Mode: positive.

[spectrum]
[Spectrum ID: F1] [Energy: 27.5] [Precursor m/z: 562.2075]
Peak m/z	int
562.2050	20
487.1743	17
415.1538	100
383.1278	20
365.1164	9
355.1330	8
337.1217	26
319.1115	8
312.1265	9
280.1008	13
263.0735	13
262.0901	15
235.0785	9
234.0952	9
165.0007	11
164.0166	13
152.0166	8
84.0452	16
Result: Not annotated.

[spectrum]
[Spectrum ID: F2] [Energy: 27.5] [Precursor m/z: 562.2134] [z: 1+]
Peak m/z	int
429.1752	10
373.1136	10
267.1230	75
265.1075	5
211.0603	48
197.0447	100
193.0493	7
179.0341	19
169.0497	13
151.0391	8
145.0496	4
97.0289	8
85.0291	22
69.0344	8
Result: Formula C24H32O14 ([M+NH4]+), rings plus double bonds: 9. No structure assigned.
Peaks:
- m/z 69.0344 C4H5O+
- m/z 85.0291 C4H5O2+
- m/z 97.0289 C5H5O2+
- m/z 145.0496 C6H9O4+
- m/z 151.0391 C8H7O3+
- m/z 169.0497 C8H9O4+
- m/z 179.0341 C9H7O4+
- m/z 193.0493 C10H9O4+
- m/z 197.0447 C9H9O5+
- m/z 211.0603 C10H11O5+
- m/z 265.1075 C14H17O5+
- m/z 267.1230 C14H19O5+
- m/z 373.1136 C16H21O10+ (C8H15NO4 lost)
- m/z 429.1752 C20H29O10+ (C4H7NO4 lost)

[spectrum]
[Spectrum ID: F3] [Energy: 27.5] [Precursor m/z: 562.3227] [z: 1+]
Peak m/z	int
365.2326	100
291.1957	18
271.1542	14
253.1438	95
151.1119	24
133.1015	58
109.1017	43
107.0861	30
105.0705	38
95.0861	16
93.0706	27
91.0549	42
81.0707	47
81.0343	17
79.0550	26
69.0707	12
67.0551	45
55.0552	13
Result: Likely formula C27H44O11 ([M+NH4]+, ion C27H48NO11+). Estimated probability 0.99.
Peaks:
- m/z 55.0552 C4H7+
- m/z 67.0551 C5H7+
- m/z 69.0707 C5H9+
- m/z 79.0550 C6H7+
- m/z 81.0343 C5H5O+
- m/z 81.0707 C6H9+
- m/z 91.0549 C7H7+
- m/z 93.0706 C7H9+
- m/z 95.0861 C7H11+
- m/z 105.0705 C8H9+
- m/z 107.0861 C8H11+
- m/z 109.1017 C8H13+
- m/z 133.1015 C10H13+
- m/z 151.1119 C10H15O+
- m/z 253.1438 C14H21O4+
- m/z 271.1542 C14H23O5+
- m/z 291.1957 C18H27O3+
- m/z 365.2326 C21H33O5+ (C6H15NO6 lost)

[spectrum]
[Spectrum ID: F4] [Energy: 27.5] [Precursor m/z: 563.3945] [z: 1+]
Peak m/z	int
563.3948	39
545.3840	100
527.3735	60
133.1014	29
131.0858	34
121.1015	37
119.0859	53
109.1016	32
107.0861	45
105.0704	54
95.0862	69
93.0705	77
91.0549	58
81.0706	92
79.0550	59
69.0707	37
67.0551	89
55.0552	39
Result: Ion formula C33H55O7+; adduct and structure open. Estimated probability 0.96.
Peaks:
- m/z 55.0552 C4H7+
- m/z 67.0551 C5H7+
- m/z 69.0707 C5H9+
- m/z 79.0550 C6H7+
- m/z 81.0706 C6H9+
- m/z 91.0549 C7H7+
- m/z 93.0705 C7H9+
- m/z 95.0862 C7H11+
- m/z 105.0704 C8H9+
- m/z 107.0861 C8H11+
- m/z 109.1016 C8H13+
- m/z 119.0859 C9H11+
- m/z 121.1015 C9H13+
- m/z 131.0858 C10H11+
- m/z 133.1014 C10H13+
- m/z 527.3735 C33H51O5+ (2 H2O lost)
- m/z 545.3840 C33H53O6+ (H2O lost)
- m/z 563.3948 precursor

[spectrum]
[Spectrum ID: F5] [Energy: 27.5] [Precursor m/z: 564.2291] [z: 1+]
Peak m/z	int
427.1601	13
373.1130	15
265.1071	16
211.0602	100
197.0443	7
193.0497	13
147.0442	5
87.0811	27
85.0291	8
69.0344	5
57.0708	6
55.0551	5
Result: Likely formula C24H34O14 ([M+NH4]+, ion C24H38NO14+). Estimated probability 0.83.
Peaks:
- m/z 55.0551 C4H7+
- m/z 57.0708 C4H9+
- m/z 69.0344 C4H5O+
- m/z 85.0291 C4H5O2+
- m/z 87.0811 C5H11O+
- m/z 147.0442 C9H7O2+
- m/z 193.0497 C10H9O4+
- m/z 197.0443 C9H9O5+
- m/z 211.0602 C10H11O5+
- m/z 265.1071 C14H17O5+
- m/z 373.1130 C16H21O10+ (C8H17NO4 lost)
- m/z 427.1601 C20H27O10+ (C4H11NO4 lost)

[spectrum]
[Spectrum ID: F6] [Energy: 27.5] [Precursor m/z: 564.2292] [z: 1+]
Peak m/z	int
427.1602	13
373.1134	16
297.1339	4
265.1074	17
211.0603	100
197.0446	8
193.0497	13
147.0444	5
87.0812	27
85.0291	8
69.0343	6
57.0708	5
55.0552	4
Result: Likely formula C24H34O14 ([M+NH4]+, ion C24H38NO14+). Estimated probability 0.83.
Peaks:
- m/z 55.0552 C4H7+
- m/z 57.0708 C4H9+
- m/z 69.0343 C4H5O+
- m/z 85.0291 C4H5O2+
- m/z 87.0812 C5H11O+
- m/z 147.0444 C9H7O2+
- m/z 193.0497 C10H9O4+
- m/z 197.0446 C9H9O5+
- m/z 211.0603 C10H11O5+
- m/z 265.1074 C14H17O5+
- m/z 297.1339 C15H21O6+
- m/z 373.1134 C16H21O10+ (C8H17NO4 lost)
- m/z 427.1602 C20H27O10+ (C4H11NO4 lost)

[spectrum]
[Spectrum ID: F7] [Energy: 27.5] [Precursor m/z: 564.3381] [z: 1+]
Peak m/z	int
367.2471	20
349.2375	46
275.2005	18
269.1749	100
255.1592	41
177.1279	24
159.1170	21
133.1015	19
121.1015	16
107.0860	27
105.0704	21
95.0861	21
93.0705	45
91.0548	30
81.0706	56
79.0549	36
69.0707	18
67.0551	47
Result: Likely formula C27H46O11 ([M+NH4]+, ion C27H50NO11+). Estimated probability 0.95.
Peaks:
- m/z 67.0551 C5H7+
- m/z 69.0707 C5H9+
- m/z 79.0549 C6H7+
- m/z 81.0706 C6H9+
- m/z 91.0548 C7H7+
- m/z 93.0705 C7H9+
- m/z 95.0861 C7H11+
- m/z 105.0704 C8H9+
- m/z 107.0860 C8H11+
- m/z 121.1015 C9H13+
- m/z 133.1015 C10H13+
- m/z 159.1170 C12H15+
- m/z 177.1279 C12H17O+
- m/z 255.1592 C14H23O4+
- m/z 269.1749 C15H25O4+
- m/z 275.2005 C18H27O2+
- m/z 367.2471 C21H35O5+ (C6H15NO6 lost)

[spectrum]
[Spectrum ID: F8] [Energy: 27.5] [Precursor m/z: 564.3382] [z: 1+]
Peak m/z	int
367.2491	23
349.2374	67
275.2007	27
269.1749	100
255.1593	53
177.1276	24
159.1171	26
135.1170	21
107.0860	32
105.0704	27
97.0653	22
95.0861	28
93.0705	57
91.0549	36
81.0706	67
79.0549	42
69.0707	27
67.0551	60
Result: Likely formula C27H46O11 ([M+NH4]+, ion C27H50NO11+). Estimated probability 0.95.
Peaks:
- m/z 67.0551 C5H7+
- m/z 69.0707 C5H9+
- m/z 79.0549 C6H7+
- m/z 81.0706 C6H9+
- m/z 91.0549 C7H7+
- m/z 93.0705 C7H9+
- m/z 95.0861 C7H11+
- m/z 97.0653 C6H9O+
- m/z 105.0704 C8H9+
- m/z 107.0860 C8H11+
- m/z 135.1170 C10H15+
- m/z 159.1171 C12H15+
- m/z 177.1276 C12H17O+
- m/z 255.1593 C14H23O4+
- m/z 269.1749 C15H25O4+
- m/z 275.2007 C18H27O2+
- m/z 367.2491 C21H35O5+ (C6H15NO6 lost)

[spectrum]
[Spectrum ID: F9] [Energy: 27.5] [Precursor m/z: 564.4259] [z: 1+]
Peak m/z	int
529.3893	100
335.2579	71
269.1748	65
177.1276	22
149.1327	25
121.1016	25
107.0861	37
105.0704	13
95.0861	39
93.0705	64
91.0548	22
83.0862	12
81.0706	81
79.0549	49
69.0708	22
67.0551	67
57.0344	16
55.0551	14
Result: Likely formula C33H54O6 ([M+NH4]+, ion C33H58NO6+). Estimated probability 0.99.
Peaks:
- m/z 55.0551 C4H7+
- m/z 57.0344 C3H5O+
- m/z 67.0551 C5H7+
- m/z 69.0708 C5H9+
- m/z 79.0549 C6H7+
- m/z 81.0706 C6H9+
- m/z 83.0862 C6H11+
- m/z 91.0548 C7H7+
- m/z 93.0705 C7H9+
- m/z 95.0861 C7H11+
- m/z 105.0704 C8H9+
- m/z 107.0861 C8H11+
- m/z 121.1016 C9H13+
- m/z 149.1327 C11H17+
- m/z 177.1276 C12H17O+
- m/z 269.1748 C15H25O4+
- m/z 335.2579 C21H35O3+
- m/z 529.3893 C33H53O5+ (H2O + NH3 lost)

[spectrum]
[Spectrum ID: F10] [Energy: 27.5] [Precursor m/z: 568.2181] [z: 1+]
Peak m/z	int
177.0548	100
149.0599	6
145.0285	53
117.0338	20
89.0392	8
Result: Ion formula C30H34NO10+; adduct and structure open. Estimated probability 0.96.
Peaks:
- m/z 89.0392 C7H5+
- m/z 117.0338 C8H5O+
- m/z 145.0285 C9H5O2+
- m/z 149.0599 C9H9O2+
- m/z 177.0548 C10H9O3+

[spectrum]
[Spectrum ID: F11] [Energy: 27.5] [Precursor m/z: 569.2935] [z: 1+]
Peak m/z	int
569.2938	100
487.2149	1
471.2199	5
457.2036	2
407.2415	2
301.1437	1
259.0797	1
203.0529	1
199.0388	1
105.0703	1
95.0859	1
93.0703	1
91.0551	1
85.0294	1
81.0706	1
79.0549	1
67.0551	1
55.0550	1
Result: Likely formula C27H46O11 ([M+Na]+, ion C27H46NaO11+). Estimated probability 0.95.
Peaks:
- m/z 55.0550 C4H7+
- m/z 67.0551 C5H7+
- m/z 79.0549 C6H7+
- m/z 81.0706 C6H9+
- m/z 85.0294 C4H5O2+
- m/z 91.0551 C7H7+
- m/z 93.0703 C7H9+
- m/z 95.0859 C7H11+
- m/z 105.0703 C8H9+
- m/z 199.0388 C12H7O3+
- m/z 203.0529 C6H12NaO6+
- m/z 259.0797 C9H16NaO7+
- m/z 301.1437 C18H21O4+
- m/z 407.2415 C21H36NaO6+ (C6H10O5 lost)
- m/z 457.2036 C20H34NaO10+ (C7H12O lost)
- m/z 471.2199 C21H36NaO10+ (C6H10O lost)
- m/z 487.2149 C21H36NaO11+ (C6H10 lost)
- m/z 569.2938 precursor

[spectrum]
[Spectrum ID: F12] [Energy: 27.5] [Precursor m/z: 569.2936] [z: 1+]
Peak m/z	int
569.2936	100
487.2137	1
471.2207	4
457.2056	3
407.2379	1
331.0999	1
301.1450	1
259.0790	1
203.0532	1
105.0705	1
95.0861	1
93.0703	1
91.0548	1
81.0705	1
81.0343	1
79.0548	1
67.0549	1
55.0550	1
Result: Likely formula C27H46O11 ([M+Na]+, ion C27H46NaO11+). Estimated probability 0.95.
Peaks:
- m/z 55.0550 C4H7+
- m/z 67.0549 C5H7+
- m/z 79.0548 C6H7+
- m/z 81.0343 C5H5O+
- m/z 81.0705 C6H9+
- m/z 91.0548 C7H7+
- m/z 93.0703 C7H9+
- m/z 95.0861 C7H11+
- m/z 105.0705 C8H9+
- m/z 203.0532 C6H12NaO6+
- m/z 259.0790 C9H16NaO7+
- m/z 301.1450 C18H21O4+
- m/z 331.0999 C12H20NaO9+
- m/z 457.2056 C20H34NaO10+ (C7H12O lost)
- m/z 471.2207 C21H36NaO10+ (C6H10O lost)
- m/z 569.2936 precursor

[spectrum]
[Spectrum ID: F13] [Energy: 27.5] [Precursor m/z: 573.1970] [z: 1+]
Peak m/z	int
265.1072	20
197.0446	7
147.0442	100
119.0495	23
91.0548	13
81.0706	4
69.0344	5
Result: Ion formula C29H33O12+; adduct and structure open. Estimated probability 0.99.
Peaks:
- m/z 69.0344 C4H5O+
- m/z 81.0706 C6H9+
- m/z 91.0548 C7H7+
- m/z 119.0495 C8H7O+
- m/z 147.0442 C9H7O2+
- m/z 197.0446 C9H9O5+
- m/z 265.1072 C14H17O5+

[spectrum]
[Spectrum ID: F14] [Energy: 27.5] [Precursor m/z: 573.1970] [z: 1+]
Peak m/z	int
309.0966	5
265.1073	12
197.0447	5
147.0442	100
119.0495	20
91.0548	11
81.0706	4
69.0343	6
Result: Ion formula C29H33O12+; adduct and structure open. Estimated probability 0.99.
Peaks:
- m/z 69.0343 C4H5O+
- m/z 81.0706 C6H9+
- m/z 91.0548 C7H7+
- m/z 119.0495 C8H7O+
- m/z 147.0442 C9H7O2+
- m/z 197.0447 C9H9O5+
- m/z 265.1073 C14H17O5+
- m/z 309.0966 C15H17O7+

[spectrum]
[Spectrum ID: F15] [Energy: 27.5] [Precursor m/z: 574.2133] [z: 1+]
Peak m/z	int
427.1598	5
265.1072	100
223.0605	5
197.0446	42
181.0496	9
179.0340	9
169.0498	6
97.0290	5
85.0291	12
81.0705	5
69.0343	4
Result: Likely formula C25H32O14 ([M+NH4]+, ion C25H36NO14+). Estimated probability 0.89.
Peaks:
- m/z 69.0343 C4H5O+
- m/z 81.0705 C6H9+
- m/z 85.0291 C4H5O2+
- m/z 97.0290 C5H5O2+
- m/z 169.0498 C8H9O4+
- m/z 179.0340 C9H7O4+
- m/z 181.0496 C9H9O4+
- m/z 197.0446 C9H9O5+
- m/z 223.0605 C11H11O5+
- m/z 265.1072 C14H17O5+
- m/z 427.1598 C20H27O10+ (C5H9NO4 lost)

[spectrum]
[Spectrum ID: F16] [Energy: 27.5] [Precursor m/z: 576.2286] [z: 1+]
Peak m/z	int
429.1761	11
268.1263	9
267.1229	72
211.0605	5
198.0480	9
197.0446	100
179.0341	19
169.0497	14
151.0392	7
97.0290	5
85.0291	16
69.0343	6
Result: Ion formula probably C25H38NO14+. Estimated probability 0.65.
Peaks:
- m/z 69.0343 C4H5O+
- m/z 85.0291 C4H5O2+
- m/z 97.0290 C5H5O2+
- m/z 151.0392 C8H7O3+
- m/z 169.0497 C8H9O4+
- m/z 179.0341 C9H7O4+
- m/z 197.0446 C9H9O5+
- m/z 211.0605 C10H11O5+
- m/z 267.1229 C14H19O5+
- m/z 429.1761 C20H29O10+ (C5H9NO4 lost)

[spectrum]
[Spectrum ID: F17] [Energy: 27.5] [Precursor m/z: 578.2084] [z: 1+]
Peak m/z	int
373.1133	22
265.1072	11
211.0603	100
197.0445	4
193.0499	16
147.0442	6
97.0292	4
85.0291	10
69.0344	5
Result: Ion formula probably C24H36NO15+. Estimated probability 0.67.
Peaks:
- m/z 69.0344 C4H5O+
- m/z 85.0291 C4H5O2+
- m/z 97.0292 C5H5O2+
- m/z 147.0442 C9H7O2+
- m/z 193.0499 C10H9O4+
- m/z 197.0445 C9H9O5+
- m/z 211.0603 C10H11O5+
- m/z 265.1072 C14H17O5+
- m/z 373.1133 C16H21O10+

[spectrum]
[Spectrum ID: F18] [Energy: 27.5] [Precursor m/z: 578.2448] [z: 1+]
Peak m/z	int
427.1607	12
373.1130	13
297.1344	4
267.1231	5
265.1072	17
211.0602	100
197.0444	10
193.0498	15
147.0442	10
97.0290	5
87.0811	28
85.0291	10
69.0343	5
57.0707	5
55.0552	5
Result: Likely formula C25H36O14 ([M+NH4]+, ion C25H40NO14+). Estimated probability 0.95.
Peaks:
- m/z 55.0552 C4H7+
- m/z 57.0707 C4H9+
- m/z 69.0343 C4H5O+
- m/z 85.0291 C4H5O2+
- m/z 87.0811 C5H11O+
- m/z 97.0290 C5H5O2+
- m/z 147.0442 C9H7O2+
- m/z 193.0498 C10H9O4+
- m/z 197.0444 C9H9O5+
- m/z 211.0602 C10H11O5+
- m/z 265.1072 C14H17O5+
- m/z 267.1231 C14H19O5+
- m/z 297.1344 C15H21O6+
- m/z 373.1130 C16H21O10+
- m/z 427.1607 C20H27O10+ (C5H13NO4 lost)

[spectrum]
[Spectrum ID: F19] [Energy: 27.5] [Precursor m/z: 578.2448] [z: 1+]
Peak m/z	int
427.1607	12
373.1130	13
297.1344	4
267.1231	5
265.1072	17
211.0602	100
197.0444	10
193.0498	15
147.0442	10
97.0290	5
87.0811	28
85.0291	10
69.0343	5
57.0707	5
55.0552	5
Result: Likely formula C25H36O14 ([M+NH4]+, ion C25H40NO14+). Estimated probability 0.95.
Peaks:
- m/z 55.0552 C4H7+
- m/z 57.0707 C4H9+
- m/z 69.0343 C4H5O+
- m/z 85.0291 C4H5O2+
- m/z 87.0811 C5H11O+
- m/z 97.0290 C5H5O2+
- m/z 147.0442 C9H7O2+
- m/z 193.0498 C10H9O4+
- m/z 197.0444 C9H9O5+
- m/z 211.0602 C10H11O5+
- m/z 265.1072 C14H17O5+
- m/z 267.1231 C14H19O5+
- m/z 297.1344 C15H21O6+
- m/z 373.1130 C16H21O10+
- m/z 427.1607 C20H27O10+ (C5H13NO4 lost)

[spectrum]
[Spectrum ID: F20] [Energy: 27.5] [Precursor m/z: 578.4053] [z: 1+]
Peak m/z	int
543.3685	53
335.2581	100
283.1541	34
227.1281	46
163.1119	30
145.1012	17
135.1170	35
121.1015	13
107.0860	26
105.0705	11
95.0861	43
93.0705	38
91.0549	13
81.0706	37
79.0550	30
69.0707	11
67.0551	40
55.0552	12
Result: Likely formula C33H52O7 ([M+NH4]+, ion C33H56NO7+). Estimated probability 0.98.
Peaks:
- m/z 55.0552 C4H7+
- m/z 67.0551 C5H7+
- m/z 69.0707 C5H9+
- m/z 79.0550 C6H7+
- m/z 81.0706 C6H9+
- m/z 91.0549 C7H7+
- m/z 93.0705 C7H9+
- m/z 95.0861 C7H11+
- m/z 105.0705 C8H9+
- m/z 107.0860 C8H11+
- m/z 121.1015 C9H13+
- m/z 135.1170 C10H15+
- m/z 145.1012 C11H13+
- m/z 163.1119 C11H15O+
- m/z 227.1281 C12H19O4+
- m/z 283.1541 C15H23O5+
- m/z 335.2581 C21H35O3+
- m/z 543.3685 C33H51O6+ (H2O + NH3 lost)

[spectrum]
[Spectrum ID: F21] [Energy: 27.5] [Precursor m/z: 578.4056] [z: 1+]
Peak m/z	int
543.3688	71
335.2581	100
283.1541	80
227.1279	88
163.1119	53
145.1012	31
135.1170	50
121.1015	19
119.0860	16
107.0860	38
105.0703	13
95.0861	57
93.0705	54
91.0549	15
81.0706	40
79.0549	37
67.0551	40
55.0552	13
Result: Likely formula C33H52O7 ([M+NH4]+, ion C33H56NO7+). Estimated probability 0.98.
Peaks:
- m/z 55.0552 C4H7+
- m/z 67.0551 C5H7+
- m/z 79.0549 C6H7+
- m/z 81.0706 C6H9+
- m/z 91.0549 C7H7+
- m/z 93.0705 C7H9+
- m/z 95.0861 C7H11+
- m/z 105.0703 C8H9+
- m/z 107.0860 C8H11+
- m/z 119.0860 C9H11+
- m/z 121.1015 C9H13+
- m/z 135.1170 C10H15+
- m/z 145.1012 C11H13+
- m/z 163.1119 C11H15O+
- m/z 227.1279 C12H19O4+
- m/z 283.1541 C15H23O5+
- m/z 335.2581 C21H35O3+
- m/z 543.3688 C33H51O6+ (H2O + NH3 lost)

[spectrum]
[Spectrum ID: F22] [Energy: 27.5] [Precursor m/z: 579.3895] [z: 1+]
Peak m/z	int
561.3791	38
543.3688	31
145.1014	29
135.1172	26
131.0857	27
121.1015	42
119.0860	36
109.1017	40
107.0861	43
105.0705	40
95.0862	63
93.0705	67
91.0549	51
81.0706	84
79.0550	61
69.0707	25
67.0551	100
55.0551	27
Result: Ion formula C33H55O8+; adduct and structure open. Estimated probability 0.97.
Peaks:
- m/z 55.0551 C4H7+
- m/z 67.0551 C5H7+
- m/z 69.0707 C5H9+
- m/z 79.0550 C6H7+
- m/z 81.0706 C6H9+
- m/z 91.0549 C7H7+
- m/z 93.0705 C7H9+
- m/z 95.0862 C7H11+
- m/z 105.0705 C8H9+
- m/z 107.0861 C8H11+
- m/z 109.1017 C8H13+
- m/z 119.0860 C9H11+
- m/z 121.1015 C9H13+
- m/z 131.0857 C10H11+
- m/z 135.1172 C10H15+
- m/z 145.1014 C11H13+
- m/z 543.3688 C33H51O6+ (2 H2O lost)
- m/z 561.3791 C33H53O7+ (H2O lost)

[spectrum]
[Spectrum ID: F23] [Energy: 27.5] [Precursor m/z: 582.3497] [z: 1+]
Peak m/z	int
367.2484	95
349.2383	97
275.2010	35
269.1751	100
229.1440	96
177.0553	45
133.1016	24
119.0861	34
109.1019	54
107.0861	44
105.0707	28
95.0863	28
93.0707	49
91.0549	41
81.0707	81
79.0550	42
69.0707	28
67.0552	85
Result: Likely formula C27H48O12 ([M+NH4]+, ion C27H52NO12+). Estimated probability 0.95.
Peaks:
- m/z 67.0552 C5H7+
- m/z 69.0707 C5H9+
- m/z 79.0550 C6H7+
- m/z 81.0707 C6H9+
- m/z 91.0549 C7H7+
- m/z 93.0707 C7H9+
- m/z 95.0863 C7H11+
- m/z 105.0707 C8H9+
- m/z 107.0861 C8H11+
- m/z 109.1019 C8H13+
- m/z 119.0861 C9H11+
- m/z 133.1016 C10H13+
- m/z 177.0553 C10H9O3+
- m/z 229.1440 C12H21O4+
- m/z 269.1751 C15H25O4+
- m/z 275.2010 C18H27O2+

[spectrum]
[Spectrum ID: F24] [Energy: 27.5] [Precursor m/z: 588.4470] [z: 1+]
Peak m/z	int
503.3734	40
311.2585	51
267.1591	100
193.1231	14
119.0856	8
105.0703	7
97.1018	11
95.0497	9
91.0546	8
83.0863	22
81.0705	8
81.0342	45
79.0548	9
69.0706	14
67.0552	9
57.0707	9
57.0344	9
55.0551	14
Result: Likely formula C32H58O8 ([M+NH4]+, ion C32H62NO8+). Estimated probability 0.92.
Peaks:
- m/z 55.0551 C4H7+
- m/z 57.0344 C3H5O+
- m/z 57.0707 C4H9+
- m/z 67.0552 C5H7+
- m/z 69.0706 C5H9+
- m/z 79.0548 C6H7+
- m/z 81.0342 C5H5O+
- m/z 81.0705 C6H9+
- m/z 83.0863 C6H11+
- m/z 91.0546 C7H7+
- m/z 95.0497 C6H7O+
- m/z 97.1018 C7H13+
- m/z 105.0703 C8H9+
- m/z 119.0856 C9H11+
- m/z 193.1231 C12H17O2+
- m/z 267.1591 C15H23O4+
- m/z 311.2585 C19H35O3+
- m/z 503.3734 C31H51O5+ (CH11NO3 lost)

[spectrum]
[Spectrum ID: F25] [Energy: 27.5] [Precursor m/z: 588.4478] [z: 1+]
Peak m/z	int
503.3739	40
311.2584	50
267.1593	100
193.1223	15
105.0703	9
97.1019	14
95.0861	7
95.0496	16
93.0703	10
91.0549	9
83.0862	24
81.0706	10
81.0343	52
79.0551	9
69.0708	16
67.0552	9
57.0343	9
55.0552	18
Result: Likely formula C32H58O8 ([M+NH4]+, ion C32H62NO8+). Estimated probability 0.92.
Peaks:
- m/z 55.0552 C4H7+
- m/z 57.0343 C3H5O+
- m/z 67.0552 C5H7+
- m/z 69.0708 C5H9+
- m/z 79.0551 C6H7+
- m/z 81.0343 C5H5O+
- m/z 81.0706 C6H9+
- m/z 83.0862 C6H11+
- m/z 91.0549 C7H7+
- m/z 93.0703 C7H9+
- m/z 95.0496 C6H7O+
- m/z 95.0861 C7H11+
- m/z 97.1019 C7H13+
- m/z 105.0703 C8H9+
- m/z 193.1223 C12H17O2+
- m/z 267.1593 C15H23O4+
- m/z 311.2584 C19H35O3+
- m/z 503.3739 C31H51O5+ (CH11NO3 lost)

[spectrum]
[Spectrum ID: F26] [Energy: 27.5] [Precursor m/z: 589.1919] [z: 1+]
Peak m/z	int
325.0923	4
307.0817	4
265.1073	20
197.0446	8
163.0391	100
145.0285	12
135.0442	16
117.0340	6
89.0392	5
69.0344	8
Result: Likely formula C29H32O13 ([M+H]+, ion C29H33O13+). Estimated probability 0.92.
Peaks:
- m/z 69.0344 C4H5O+
- m/z 89.0392 C7H5+
- m/z 117.0340 C8H5O+
- m/z 135.0442 C8H7O2+
- m/z 145.0285 C9H5O2+
- m/z 163.0391 C9H7O3+
- m/z 197.0446 C9H9O5+
- m/z 265.1073 C14H17O5+
- m/z 307.0817 C15H15O7+
- m/z 325.0923 C15H17O8+

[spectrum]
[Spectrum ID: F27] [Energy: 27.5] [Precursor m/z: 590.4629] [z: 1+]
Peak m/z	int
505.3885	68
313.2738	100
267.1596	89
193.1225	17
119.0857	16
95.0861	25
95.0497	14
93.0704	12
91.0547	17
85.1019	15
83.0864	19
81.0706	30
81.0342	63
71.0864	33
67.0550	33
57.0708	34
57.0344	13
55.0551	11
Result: Likely formula C32H60O8 ([M+NH4]+, ion C32H64NO8+). Estimated probability 0.93.
Peaks:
- m/z 55.0551 C4H7+
- m/z 57.0344 C3H5O+
- m/z 57.0708 C4H9+
- m/z 67.0550 C5H7+
- m/z 71.0864 C5H11+
- m/z 81.0342 C5H5O+
- m/z 81.0706 C6H9+
- m/z 83.0864 C6H11+
- m/z 85.1019 C6H13+
- m/z 91.0547 C7H7+
- m/z 93.0704 C7H9+
- m/z 95.0497 C6H7O+
- m/z 95.0861 C7H11+
- m/z 119.0857 C9H11+
- m/z 193.1225 C12H17O2+
- m/z 267.1596 C15H23O4+
- m/z 313.2738 C19H37O3+
- m/z 505.3885 C31H53O5+ (CH11NO3 lost)

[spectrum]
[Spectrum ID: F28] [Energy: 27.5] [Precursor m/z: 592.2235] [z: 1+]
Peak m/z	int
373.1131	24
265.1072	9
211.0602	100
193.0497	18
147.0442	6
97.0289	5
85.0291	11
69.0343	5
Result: Ion formula probably C25H38NO15+. Estimated probability 0.65.
Peaks:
- m/z 69.0343 C4H5O+
- m/z 85.0291 C4H5O2+
- m/z 97.0289 C5H5O2+
- m/z 147.0442 C9H7O2+
- m/z 193.0497 C10H9O4+
- m/z 211.0602 C10H11O5+
- m/z 265.1072 C14H17O5+
- m/z 373.1131 C16H21O10+

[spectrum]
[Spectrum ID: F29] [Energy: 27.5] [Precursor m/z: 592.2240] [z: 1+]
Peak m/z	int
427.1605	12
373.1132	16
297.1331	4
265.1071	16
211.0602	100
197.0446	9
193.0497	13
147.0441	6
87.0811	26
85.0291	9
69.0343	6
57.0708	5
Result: Ion formula probably C25H38NO15+. Estimated probability 0.65.
Peaks:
- m/z 57.0708 C4H9+
- m/z 69.0343 C4H5O+
- m/z 85.0291 C4H5O2+
- m/z 87.0811 C5H11O+
- m/z 147.0441 C9H7O2+
- m/z 193.0497 C10H9O4+
- m/z 197.0446 C9H9O5+
- m/z 211.0602 C10H11O5+
- m/z 265.1071 C14H17O5+
- m/z 297.1331 C15H21O6+
- m/z 373.1132 C16H21O10+
- m/z 427.1605 C20H27O10+ (C5H11NO5 lost)

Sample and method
Study organism: Pleuropterus multiflorus
MS platform: Q Exactive
Title: Reference metabolome of Pleuropterus multiflorus, several tissues, redundant spectra removed
